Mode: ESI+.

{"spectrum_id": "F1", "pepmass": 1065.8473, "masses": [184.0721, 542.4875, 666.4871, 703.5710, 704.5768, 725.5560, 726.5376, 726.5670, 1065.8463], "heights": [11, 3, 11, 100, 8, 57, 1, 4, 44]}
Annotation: Not annotated. Retention time: 5.9 min.

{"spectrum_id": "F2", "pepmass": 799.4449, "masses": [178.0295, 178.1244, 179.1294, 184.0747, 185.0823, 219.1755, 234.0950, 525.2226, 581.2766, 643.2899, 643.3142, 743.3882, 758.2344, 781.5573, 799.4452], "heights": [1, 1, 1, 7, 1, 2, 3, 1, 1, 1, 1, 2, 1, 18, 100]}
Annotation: No confident match or formula. Retention time: 4.6 min.

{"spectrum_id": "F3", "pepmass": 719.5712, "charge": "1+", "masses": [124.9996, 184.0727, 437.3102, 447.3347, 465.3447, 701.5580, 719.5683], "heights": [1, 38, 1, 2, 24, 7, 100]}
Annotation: C39H80N2O7P+; most likely C39H79N2O7P as [M+H]+. No structure assigned. Estimated probability 0.92. Retention time: 4.9 min.
Assigned peaks: 184.0727 = C5H15NO4P+; 447.3347 = C23H48N2O4P+; 465.3447 = C23H50N2O5P+; 701.5580 = C39H78N2O6P+; 719.5683 = C39H80N2O7P+ (precursor)

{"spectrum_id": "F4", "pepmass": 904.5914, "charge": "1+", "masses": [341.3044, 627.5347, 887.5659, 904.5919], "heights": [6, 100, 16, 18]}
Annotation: C47H87NO13P+; most likely C47H83O13P as [M+NH4]+. No structure assigned. Likely class: Glycerophospholipids. Estimated probability 0.99. Retention time: 5.9 min.
Assigned peaks: 341.3044 = C21H41O3+; 627.5347 = C41H71O4+; 887.5659 = C47H84O13P+; 904.5919 = C47H87NO13P+ (precursor)

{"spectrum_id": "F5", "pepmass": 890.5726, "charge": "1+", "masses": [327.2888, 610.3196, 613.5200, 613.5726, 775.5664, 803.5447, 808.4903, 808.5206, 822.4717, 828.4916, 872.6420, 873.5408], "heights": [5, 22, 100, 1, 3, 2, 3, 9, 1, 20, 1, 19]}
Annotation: PI 37:4, C46H81O13P, [M+NH4]+; phosphatidylinositol by its class-specific fragments. Retention time: 5.6 min.
Assigned peaks: 327.2888 = C20H39O3+; 613.5200 = C40H69O4+

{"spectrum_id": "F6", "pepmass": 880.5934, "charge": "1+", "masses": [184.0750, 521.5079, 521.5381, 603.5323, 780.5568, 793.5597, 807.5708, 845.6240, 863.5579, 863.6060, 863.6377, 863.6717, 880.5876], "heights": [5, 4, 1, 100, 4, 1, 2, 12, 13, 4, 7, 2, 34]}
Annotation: [M+NH4]+ of PI 36:2, C45H83O13P (rule-based lipid annotation). Retention time: 5.9 min.
Assigned peaks: 603.5323 = C39H71O4+; 880.5876 = C45H87NO13P+ (precursor)

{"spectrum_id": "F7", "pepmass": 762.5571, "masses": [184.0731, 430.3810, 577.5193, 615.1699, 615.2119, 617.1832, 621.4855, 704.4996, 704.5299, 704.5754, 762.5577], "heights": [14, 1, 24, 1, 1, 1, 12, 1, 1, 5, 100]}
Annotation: Not annotated. Retention time: 5.8 min.

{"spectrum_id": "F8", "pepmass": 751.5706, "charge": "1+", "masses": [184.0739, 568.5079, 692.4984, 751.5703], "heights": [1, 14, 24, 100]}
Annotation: [M+Na]+ of SM 36:2;O2, C41H81N2O6P. Estimated probability 0.97. Retention time: 6.1 min.
Assigned peaks: 692.4984 = C38H72NNaO6P+; 751.5703 = C41H81N2NaO6P+ (precursor)

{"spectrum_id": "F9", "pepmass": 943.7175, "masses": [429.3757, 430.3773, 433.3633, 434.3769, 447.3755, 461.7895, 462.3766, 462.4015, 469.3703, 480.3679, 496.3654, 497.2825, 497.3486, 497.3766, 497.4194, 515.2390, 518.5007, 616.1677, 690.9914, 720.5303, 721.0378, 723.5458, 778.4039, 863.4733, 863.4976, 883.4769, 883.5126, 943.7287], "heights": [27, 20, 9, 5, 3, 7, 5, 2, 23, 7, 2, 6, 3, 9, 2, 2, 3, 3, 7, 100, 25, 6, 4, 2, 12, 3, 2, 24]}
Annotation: No annotation. Retention time: 5.4 min.

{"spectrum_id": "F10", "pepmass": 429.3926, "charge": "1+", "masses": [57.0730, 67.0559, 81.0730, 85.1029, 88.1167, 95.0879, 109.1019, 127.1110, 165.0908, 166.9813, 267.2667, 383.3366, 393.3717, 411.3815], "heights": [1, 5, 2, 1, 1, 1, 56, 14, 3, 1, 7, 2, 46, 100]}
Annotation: C26H53O4+; most likely C26H52O4 as [M+H]+. No structure assigned. Likely class: Fatty Acyls. Estimated probability 1.00. Retention time: 4.6 min.
Assigned peaks: 109.1019 = C8H13+; 127.1110 = C8H15O+; 393.3717 = C26H49O2+; 411.3815 = C26H51O3+

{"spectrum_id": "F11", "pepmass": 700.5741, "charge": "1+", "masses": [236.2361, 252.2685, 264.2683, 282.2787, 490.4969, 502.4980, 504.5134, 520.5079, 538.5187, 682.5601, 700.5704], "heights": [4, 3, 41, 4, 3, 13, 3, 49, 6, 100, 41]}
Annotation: Fragments are those of a hexosylceramide. Mass fits HexCer 18:1;O2/16:0, C40H77NO8, as [M+H]+. Retention time: 6.2 min.
Assigned peaks: 264.2683 = C18H34N+; 282.2787 = C18H36NO+; 502.4980 = C34H64NO+; 520.5079 = C34H66NO2+; 538.5187 = C34H68NO3+; 682.5601 = C40H76NO7+; 700.5704 = C40H78NO8+ (precursor)

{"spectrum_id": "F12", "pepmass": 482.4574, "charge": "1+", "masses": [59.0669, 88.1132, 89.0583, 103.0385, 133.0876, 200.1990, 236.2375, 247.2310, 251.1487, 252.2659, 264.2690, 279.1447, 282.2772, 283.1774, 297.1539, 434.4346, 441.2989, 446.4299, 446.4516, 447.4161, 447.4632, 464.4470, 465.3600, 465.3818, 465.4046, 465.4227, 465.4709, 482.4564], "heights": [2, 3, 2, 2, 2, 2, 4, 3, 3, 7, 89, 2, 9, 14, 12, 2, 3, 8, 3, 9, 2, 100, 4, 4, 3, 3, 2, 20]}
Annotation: Cer 18:1;O2/12:0, C30H59NO3, [M+H]+; ceramide by its class-specific fragments. Retention time: 5.5 min.
Assigned peaks: 236.2375 = C16H30N+; 264.2690 = C18H34N+; 464.4470 = C30H58NO2+; 482.4564 = C30H60NO3+ (precursor)

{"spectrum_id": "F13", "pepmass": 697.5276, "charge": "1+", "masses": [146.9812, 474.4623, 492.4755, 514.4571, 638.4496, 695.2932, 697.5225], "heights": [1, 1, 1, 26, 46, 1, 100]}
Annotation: [M+Na]+ of SM 32:1;O2, C37H75N2O6P. Estimated probability 0.96. Retention time: 5.2 min.
Assigned peaks: 514.4571 = C32H61NNaO2+; 638.4496 = C34H66NNaO6P+; 697.5225 = C37H75N2NaO6P+ (precursor)

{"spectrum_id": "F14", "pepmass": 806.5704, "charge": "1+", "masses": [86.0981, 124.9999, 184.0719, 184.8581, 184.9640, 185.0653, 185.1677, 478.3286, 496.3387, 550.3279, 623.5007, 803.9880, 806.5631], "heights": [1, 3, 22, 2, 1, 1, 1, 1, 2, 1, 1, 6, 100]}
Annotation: phosphatidylcholine; PC 38:6; C46H80NO8P; [M+H]+. Retention time: 6.2 min.
Assigned peaks: 124.9999 = C2H6O4P+; 496.3387 = C24H51NO7P+; 806.5631 = C46H81NO8P+ (precursor)

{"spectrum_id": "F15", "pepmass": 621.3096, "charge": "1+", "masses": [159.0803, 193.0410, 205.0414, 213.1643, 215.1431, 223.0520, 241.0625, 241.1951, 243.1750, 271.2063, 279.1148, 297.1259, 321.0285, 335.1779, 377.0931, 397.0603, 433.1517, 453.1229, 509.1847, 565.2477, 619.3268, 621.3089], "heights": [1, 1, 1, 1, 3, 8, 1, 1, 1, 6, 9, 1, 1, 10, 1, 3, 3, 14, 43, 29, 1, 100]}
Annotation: C33H51O7P2+; most likely C33H50O7P2 as [M+H]+. No structure assigned. Likely class: Benzene and substituted derivatives. Estimated probability 0.95. Retention time: 4.6 min.
Ranked candidates for C33H50O7P2 [M+H]+: CC(C)(C)c1ccc(OP2OCC3(CO2)COP(=O)(Oc2ccc(C(C)(C)C)cc2C(C)(C)C)OC3)c(C(C)(C)C)c1 (30%); CC(C)(C)c1ccc(OP2(=O)OCC3(CO2)COP(=O)(c2ccc(C(C)(C)C)cc2C(C)(C)C)OC3)c(C(C)(C)C)c1 (in silico) (4%); something else (66%)
Assigned peaks: 215.1431 = C15H19O+; 223.0520 = C11H12O3P+; 271.2063 = C19H27O+; 279.1148 = C15H20O3P+; 397.0603 = C17H19O7P2+; 433.1517 = C19H31O7P2+; 453.1229 = C21H27O7P2+; 509.1847 = C25H35O7P2+; 565.2477 = C29H43O7P2+; 621.3089 = C33H51O7P2+ (precursor)

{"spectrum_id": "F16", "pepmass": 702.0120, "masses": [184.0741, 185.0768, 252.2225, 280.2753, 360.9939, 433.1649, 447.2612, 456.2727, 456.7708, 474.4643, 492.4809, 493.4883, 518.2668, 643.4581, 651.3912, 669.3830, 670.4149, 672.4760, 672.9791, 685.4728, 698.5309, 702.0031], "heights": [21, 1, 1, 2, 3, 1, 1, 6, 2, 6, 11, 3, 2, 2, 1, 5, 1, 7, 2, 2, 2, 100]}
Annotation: Unassigned. Retention time: 5.2 min.

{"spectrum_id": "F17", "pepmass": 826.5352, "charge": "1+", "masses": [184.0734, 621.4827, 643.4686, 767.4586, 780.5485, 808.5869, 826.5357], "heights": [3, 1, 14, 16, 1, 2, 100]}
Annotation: C46H78NNaO8P+; most likely C46H78NO8P as [M+Na]+. No structure assigned. Likely class: Glycerophospholipids. Estimated probability 0.99. Retention time: 5.8 min.
Assigned peaks: 767.4586 = C43H69NaO8P+; 826.5357 = C46H78NNaO8P+ (precursor)

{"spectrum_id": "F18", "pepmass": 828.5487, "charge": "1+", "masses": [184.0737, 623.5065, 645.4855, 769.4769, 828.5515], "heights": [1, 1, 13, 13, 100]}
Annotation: C46H80NNaO8P+; most likely C46H80NO8P as [M+Na]+. No structure assigned. Likely class: Glycerophospholipids. Estimated probability 0.92. Retention time: 6.1 min.
Assigned peaks: 769.4769 = C43H71NaO8P+; 828.5515 = C46H80NNaO8P+ (precursor)

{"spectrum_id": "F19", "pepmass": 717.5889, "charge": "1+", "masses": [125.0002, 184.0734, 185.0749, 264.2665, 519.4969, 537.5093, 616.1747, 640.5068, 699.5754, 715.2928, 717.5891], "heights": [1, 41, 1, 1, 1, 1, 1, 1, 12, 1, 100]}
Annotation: [M+H]+ of SM 35:1;O2, C40H81N2O6P (rule-based lipid annotation). Sum composition; the individual chains are not resolved. Retention time: 5.8 min.
Assigned peaks: 184.0734 = C5H15NO4P+; 717.5891 = C40H82N2O6P+ (precursor)

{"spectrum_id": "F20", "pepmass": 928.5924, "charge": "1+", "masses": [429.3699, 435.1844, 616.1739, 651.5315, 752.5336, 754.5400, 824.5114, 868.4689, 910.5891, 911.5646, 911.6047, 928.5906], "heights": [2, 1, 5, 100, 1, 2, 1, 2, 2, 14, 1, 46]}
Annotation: Lipid: PI 40:6 (C49H83O13P, [M+NH4]+). Retention time: 5.8 min.
Assigned peaks: 911.5646 = C49H84O13P+; 928.5906 = C49H87NO13P+ (precursor)

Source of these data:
Source: Homo sapiens
Run details: material: postmortem serum; clinical group: Sudden Infant Death Syndrome; method: positive mode
Dataset: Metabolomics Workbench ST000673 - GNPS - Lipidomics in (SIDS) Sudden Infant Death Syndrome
